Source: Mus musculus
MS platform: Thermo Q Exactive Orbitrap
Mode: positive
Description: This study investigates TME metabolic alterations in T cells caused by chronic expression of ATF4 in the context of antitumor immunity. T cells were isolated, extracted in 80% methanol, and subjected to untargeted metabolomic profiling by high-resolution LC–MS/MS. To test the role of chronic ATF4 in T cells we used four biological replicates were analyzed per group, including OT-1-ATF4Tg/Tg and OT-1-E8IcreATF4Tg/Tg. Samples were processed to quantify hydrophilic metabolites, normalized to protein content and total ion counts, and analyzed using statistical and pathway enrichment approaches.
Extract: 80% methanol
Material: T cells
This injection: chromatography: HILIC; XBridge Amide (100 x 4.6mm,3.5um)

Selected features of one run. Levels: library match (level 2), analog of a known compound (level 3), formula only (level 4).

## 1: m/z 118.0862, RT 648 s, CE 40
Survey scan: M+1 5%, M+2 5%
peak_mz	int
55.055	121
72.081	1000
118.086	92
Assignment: Ion formula C5H12NO2+; adduct and structure open.
Peaks:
- 55.055 C4H7+ (CH5NO2 lost)
- 72.081 C4H10N+ (CH2O2 lost)
- 118.086 C5H12NO2+ (precursor)

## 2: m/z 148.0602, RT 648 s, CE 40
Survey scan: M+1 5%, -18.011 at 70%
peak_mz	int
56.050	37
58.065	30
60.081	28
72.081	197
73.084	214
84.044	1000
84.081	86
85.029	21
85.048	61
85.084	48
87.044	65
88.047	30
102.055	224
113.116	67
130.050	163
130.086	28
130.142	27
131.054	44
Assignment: C5H9NO4, [M+H]+: glutamic acid or an isomer (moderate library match). NC(CCC(=O)O)C(=O)O.
Peaks:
- 56.050 C3H6N+ (C2H4O4 lost)
- 84.044 C4H6NO+ (CH2O2 + H2O lost)
- 85.029 C4H5O2+ (CH5NO2 lost)
- 102.055 C4H8NO2+ (CH2O2 lost)
- 130.050 C5H8NO3+ (H2O lost)

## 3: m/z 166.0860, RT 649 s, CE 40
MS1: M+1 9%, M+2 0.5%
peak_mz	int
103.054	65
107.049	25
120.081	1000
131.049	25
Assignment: Putatively Phenylalanine (C9H11NO2, [M+H]+): c1ccccc1CC(N)C(=O)O.
Peaks:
- 103.054 C8H7+ (CH5NO2 lost)
- 107.049 C7H7O+ (C2H5NO lost)
- 120.081 C8H10N+ (CH2O2 lost)
- 131.049 C9H7O+ (H2O + NH3 lost)

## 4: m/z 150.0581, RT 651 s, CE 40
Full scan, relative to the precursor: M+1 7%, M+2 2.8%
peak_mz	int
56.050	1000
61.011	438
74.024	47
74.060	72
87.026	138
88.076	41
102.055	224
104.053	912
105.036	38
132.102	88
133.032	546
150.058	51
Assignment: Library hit: Methionine; C5H11NO2S; [M+H]+; CSCCC(N)C(=O)O.
Peaks:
- 56.050 C3H6N+ (C2H6O2S lost)
- 61.011 C2H5S+ (C3H7NO2 lost)
- 74.024 C2H4NO2+ (C3H8S lost)
- 74.060 C3H8NO+ (C2H4OS lost)
- 87.026 C4H7S+ (CH5NO2 lost)
- 102.055 C4H8NO2+ (CH4S lost)
- 104.053 C4H10NS+ (CH2O2 lost)
- 105.036 C4H9OS+ (CH3NO lost)
- 133.032 C5H9O2S+ (NH3 lost)
- 150.058 C5H12NO2S+ (precursor)

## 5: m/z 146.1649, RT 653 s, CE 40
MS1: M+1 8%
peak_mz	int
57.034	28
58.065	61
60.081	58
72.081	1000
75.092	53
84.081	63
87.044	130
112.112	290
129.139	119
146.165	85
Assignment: Neutral formula C7H19N3 ([M+H]+); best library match spermidine, SMILES NCCCCNCCCN.
Peaks:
- 58.065 C3H8N+ (C4H12N2 lost)
- 72.081 C4H10N+ (*CCCCN)
- 75.092 C3H11N2+ (C4H9N lost)
- 129.139 C7H17N2+ (NH3 lost)
- 146.165 C7H20N3+ (precursor)

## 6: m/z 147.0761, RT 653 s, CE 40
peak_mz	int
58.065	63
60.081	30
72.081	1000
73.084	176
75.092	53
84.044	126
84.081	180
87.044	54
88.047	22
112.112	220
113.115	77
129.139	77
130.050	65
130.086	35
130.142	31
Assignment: Ion formula C5H11N2O3+; adduct and structure open.
Ranked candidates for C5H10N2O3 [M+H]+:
- Glutamine, NC(=O)CCC(N)C(=O)O: 30%
- 2-(3-aminopropylamino)-2-oxoacetic acid, NCCCNC(=O)C(=O)O (in silico): 5%
- not listed: 65%
Peaks:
- 58.065 C3H8N+ (C2H3NO3 lost)
- 72.081 C4H10N+ (CHNO3 lost)
- 75.092 C3H11N2+ (C2O3 lost)
- 84.044 C4H6NO+ (CH5NO2 lost)
- 87.044 C4H7O2+ (CH4N2O lost)
- 130.050 C5H8NO3+ (NH3 lost)

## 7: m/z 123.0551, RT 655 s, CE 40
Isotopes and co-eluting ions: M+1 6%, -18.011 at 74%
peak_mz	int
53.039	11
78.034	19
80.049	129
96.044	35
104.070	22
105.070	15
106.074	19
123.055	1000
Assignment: C6H6N2O, seen as [M+H]+; assigned to Nicotinamide, NC(=O)c1cccnc1.
Ranked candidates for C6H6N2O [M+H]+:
- Nicotinamide, NC(=O)c1cccnc1: 93%
- not listed: 7%
Peaks:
- 53.039 C4H5+ (C2H2N2O lost)
- 78.034 C5H4N+ (CH3NO lost)
- 80.049 C5H6N+ (HNCO lost)
- 96.044 C5H6NO+ (HCN lost)
- 123.055 C6H7N2O+ (precursor)

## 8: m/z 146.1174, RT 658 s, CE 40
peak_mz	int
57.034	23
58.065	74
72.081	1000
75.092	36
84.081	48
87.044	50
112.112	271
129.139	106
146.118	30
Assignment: Ion formula C7H16NO2+; adduct and structure open.
Peaks:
- 58.065 C3H8N+ (C4H8O2 lost)
- 72.081 C4H10N+ (C3H6O2 lost)
- 84.081 C5H10N+ (C2H6O2 lost)
- 87.044 C4H7O2+ (C3H9N lost)
- 146.118 C7H16NO2+ (precursor)

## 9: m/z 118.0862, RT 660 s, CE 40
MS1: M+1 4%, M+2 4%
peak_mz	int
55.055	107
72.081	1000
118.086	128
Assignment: Ion formula C5H12NO2+; adduct and structure open.
Peaks:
- 55.055 C4H7+ (CH5NO2 lost)
- 72.081 C4H10N+ (CH2O2 lost)
- 118.086 C5H12NO2+ (precursor)

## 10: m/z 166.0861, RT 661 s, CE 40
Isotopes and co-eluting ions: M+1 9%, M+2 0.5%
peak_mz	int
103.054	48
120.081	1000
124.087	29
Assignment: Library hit: Phenylalanine; C9H11NO2; [M+H]+; NC(Cc1ccccc1)C(=O)O.
Peaks:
- 103.054 C8H7+ (CH5NO2 lost)
- 120.081 C8H10N+ (CH2O2 lost)

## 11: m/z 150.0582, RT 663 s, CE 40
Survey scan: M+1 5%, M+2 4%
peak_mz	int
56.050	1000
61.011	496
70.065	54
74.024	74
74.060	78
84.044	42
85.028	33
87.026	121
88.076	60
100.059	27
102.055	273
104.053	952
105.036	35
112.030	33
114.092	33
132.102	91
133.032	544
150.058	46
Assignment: Neutral formula C5H11NO2S ([M+H]+); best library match Methionine, SMILES CSCCC(N)C(=O)O.
Peaks:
- 56.050 C3H6N+ (C2H6O2S lost)
- 61.011 C2H5S+ (C3H7NO2 lost)
- 74.024 C2H4NO2+ (C3H8S lost)
- 74.060 C3H8NO+ (C2H4OS lost)
- 84.044 C4H6NO+ (CH6OS lost)
- 85.028 C4H5O2+ (CH7NS lost)
- 87.026 C4H7S+ (CH5NO2 lost)
- 102.055 C4H8NO2+ (CH4S lost)
- 104.053 C4H10NS+ (CH2O2 lost)
- 105.036 C4H9OS+ (CH3NO lost)
- 133.032 C5H9O2S+ (NH3 lost)
- 150.058 C5H12NO2S+ (precursor)

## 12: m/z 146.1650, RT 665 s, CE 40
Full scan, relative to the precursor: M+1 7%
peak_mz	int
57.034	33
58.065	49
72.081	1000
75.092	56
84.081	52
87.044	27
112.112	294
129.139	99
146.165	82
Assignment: Level 2: spermidine | C7H19N3 | [M+H]+ | NCCCCNCCCN.
Peaks:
- 58.065 C3H8N+ (C4H12N2 lost)
- 72.081 C4H10N+ (*CCCCN)
- 75.092 C3H11N2+ (C4H9N lost)
- 129.139 C7H17N2+ (NH3 lost)
- 146.165 C7H20N3+ (precursor)

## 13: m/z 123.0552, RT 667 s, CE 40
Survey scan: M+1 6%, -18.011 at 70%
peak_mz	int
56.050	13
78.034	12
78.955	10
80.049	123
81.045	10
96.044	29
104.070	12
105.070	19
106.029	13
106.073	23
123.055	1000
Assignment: C6H6N2O, seen as [M+H]+; assigned to Nicotinamide, NC(=O)c1cccnc1.
Ranked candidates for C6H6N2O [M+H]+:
- Nicotinamide, NC(=O)c1cccnc1: 94%
- not listed: 6%
Peaks:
- 56.050 C3H6N+ (C3HNO lost)
- 78.034 C5H4N+ (CH3NO lost)
- 80.049 C5H6N+ (HNCO lost)
- 81.045 C4H5N2+ (C2H2O lost)
- 96.044 C5H6NO+ (HCN lost)
- 106.029 C6H4NO+ (NH3 lost)
- 123.055 C6H7N2O+ (precursor)

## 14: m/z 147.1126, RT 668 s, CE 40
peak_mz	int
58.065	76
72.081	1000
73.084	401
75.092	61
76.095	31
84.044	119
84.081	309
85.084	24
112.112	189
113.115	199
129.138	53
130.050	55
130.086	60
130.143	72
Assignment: Ion formula C6H15N2O2+; adduct and structure open.
Peaks:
- 58.065 C3H8N+ (C3H7NO2 lost)
- 72.081 C4H10N+ (C2H5NO2 lost)
- 75.092 C3H11N2+ (C3H4O2 lost)
- 84.044 C4H6NO+ (C2H9NO lost)
- 84.081 C5H10N+ (CH5NO2 lost)
- 130.086 C6H12NO2+ (NH3 lost)

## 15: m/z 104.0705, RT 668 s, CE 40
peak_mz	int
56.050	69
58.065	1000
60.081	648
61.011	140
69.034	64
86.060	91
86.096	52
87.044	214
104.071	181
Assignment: Likely formula C4H9NO2 ([M+H]+, ion C4H10NO2+).
Ranked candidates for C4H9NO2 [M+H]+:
- gamma-Aminobutyric acid, NCCCC(=O)O: 30%
- not listed: 70%
Peaks:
- 56.050 C3H6N+ (CH4O2 lost)
- 58.065 C3H8N+ (CH2O2 lost)
- 60.081 C3H10N+ (CO2 lost)
- 69.034 C4H5O+ (H2O + NH3 lost)
- 86.060 C4H8NO+ (H2O lost)
- 87.044 C4H7O2+ (NH3 lost)
- 104.071 C4H10NO2+ (precursor)

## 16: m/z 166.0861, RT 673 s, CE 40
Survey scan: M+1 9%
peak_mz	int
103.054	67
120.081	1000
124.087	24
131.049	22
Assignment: C9H11NO2, seen as [M+H]+; assigned to Phenylalanine, NC(Cc1ccccc1)C(=O)O.
Ranked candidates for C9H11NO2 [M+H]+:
- Phenylalanine, NC(Cc1ccccc1)C(=O)O: 95%
- not listed: 5%
Peaks:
- 103.054 C8H7+ (CH5NO2 lost)
- 120.081 C8H10N+ phenylalanine immonium

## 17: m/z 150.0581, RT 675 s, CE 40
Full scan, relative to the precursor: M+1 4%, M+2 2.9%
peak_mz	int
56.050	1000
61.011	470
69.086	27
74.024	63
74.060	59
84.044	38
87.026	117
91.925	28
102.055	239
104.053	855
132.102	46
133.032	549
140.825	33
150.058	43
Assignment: C5H11NO2S, seen as [M+H]+. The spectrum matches Methionine, CSCCC(N)C(=O)O (MSI level 2).
Peaks:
- 56.050 C3H6N+ (C2H6O2S lost)
- 61.011 C2H5S+ (C3H7NO2 lost)
- 74.024 C2H4NO2+ (C3H8S lost)
- 74.060 C3H8NO+ (C2H4OS lost)
- 84.044 C4H6NO+ (CH6OS lost)
- 87.026 C4H7S+ (CH5NO2 lost)
- 102.055 C4H8NO2+ (CH4S lost)
- 104.053 C4H10NS+ (CH2O2 lost)
- 133.032 C5H9O2S+ (NH3 lost)
- 150.058 C5H12NO2S+ (precursor)

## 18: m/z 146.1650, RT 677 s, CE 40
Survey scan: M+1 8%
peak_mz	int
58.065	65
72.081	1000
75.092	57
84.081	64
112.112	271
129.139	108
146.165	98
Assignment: Putatively spermidine (C7H19N3, [M+H]+): NCCCCNCCCN.
Peaks:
- 58.065 C3H8N+ (C4H12N2 lost)
- 72.081 C4H10N+ (*CCCCN)
- 75.092 C3H11N2+ (C4H9N lost)
- 129.139 C7H17N2+ (NH3 lost)
- 146.165 C7H20N3+ (precursor)

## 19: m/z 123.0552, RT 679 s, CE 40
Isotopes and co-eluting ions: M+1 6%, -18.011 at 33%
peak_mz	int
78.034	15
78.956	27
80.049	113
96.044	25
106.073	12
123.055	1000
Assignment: Likely formula C6H6N2O ([M+H]+, ion C6H7N2O+).
Ranked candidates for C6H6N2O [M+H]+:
- Nicotinamide, NC(=O)c1cccnc1: 48%
- Isonicotinamide, NC(=O)c1ccncc1: 20%
- not listed: 32%
Peaks:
- 78.034 C5H4N+ (CH3NO lost)
- 80.049 C5H6N+ (HNCO lost)
- 96.044 C5H6NO+ (HCN lost)
- 123.055 C6H7N2O+ (precursor)

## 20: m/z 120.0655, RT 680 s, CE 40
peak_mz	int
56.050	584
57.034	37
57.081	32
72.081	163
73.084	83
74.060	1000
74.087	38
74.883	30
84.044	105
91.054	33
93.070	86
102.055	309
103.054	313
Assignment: Likely formula C4H9NO3 ([M+H]+, ion C4H10NO3+).
Ranked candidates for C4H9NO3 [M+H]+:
- threonine, CC(O)C(N)C(=O)O: 16%
- not listed: 84%
Peaks:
- 56.050 C3H6N+ (CH2O2 + H2O lost)
- 74.060 C3H8NO+ (CH2O2 lost)
- 84.044 C4H6NO+ (2 H2O lost)
- 102.055 C4H8NO2+ (H2O lost)
